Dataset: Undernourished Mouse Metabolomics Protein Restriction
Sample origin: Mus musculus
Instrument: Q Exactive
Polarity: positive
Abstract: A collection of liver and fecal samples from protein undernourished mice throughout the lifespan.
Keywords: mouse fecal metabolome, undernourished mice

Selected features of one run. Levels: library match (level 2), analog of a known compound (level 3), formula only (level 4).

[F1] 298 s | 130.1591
57.0701:7[C4H9+ (loss of C4H11N)] 74.0236:11 74.0963:7[C4H12N+ (loss of C4H8)] 77.9987:3 84.0443:4 84.0806:10 85.0646:3 87.0040:17 88.1120:55[C5H14N+ (loss of C3H6)] 103.0541:3 113.9636:2 130.1590:100[C8H20N+ precursor]
Best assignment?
The ion is C8H20N+. Class: Organonitrogen compounds.

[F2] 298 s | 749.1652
70.0652:21 72.0807:11 84.0444:8 84.0807:14 86.0963:27 91.0542:8[C7H7+] 110.0713:9 120.0442:24[C7H6NO+] 120.0807:13 136.0757:12[C8H10NO+] 171.0108:51[C7H7O3S+] 180.0563:8 272.0368:27[C14H10NO3S+] 284.1429:19[C21H18N+] 306.0797:15[C15H16NO4S+] 311.1540:8[C22H19N2+] 312.1624:10[C16H26NO3S+] 749.1633:100[C37H37N2O9S3+ precursor]
Annotation?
Level 3: C37H36N2O9S3 | [M+H]+ | Acid Blue 9 or isomer | CCN(Cc1cccc(S(=O)(=O)[O-])c1)c1ccc(C(=C2C=CC(=[N+](CC)Cc3cccc(S(=O)(=O)O)c3)C=C2)c2ccccc2S(=O)(=O)O)cc1. Belongs to Benzenoids > Benzene and substituted derivatives.

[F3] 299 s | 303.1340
96.0805:7[C6H10N+] 120.0807:6[C8H10N+ (loss of C8H9NO4)] 121.0887:7 124.0757:30[C7H10NO+ (loss of C9H9NO3)] 137.0596:3 138.0913:7[C8H12NO+ (loss of C8H7NO3)] 162.0908:3 180.1017:100[C10H14NO2+ (loss of C6H5NO2)] 212.1065:4 215.0808:3 229.0964:3 229.1333:18[C14H17N2O+ (loss of C2H2O3)] 243.1124:5[C14H15N2O2+ (loss of C2H4O2)] 257.1280:56[C15H17N2O2+ (loss of CH2O2)] 285.1234:25[C16H17N2O3+ (loss of H2O)] 303.1331:19[C16H19N2O4+ precursor]
Annotation?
The ion is C16H19N2O4+.
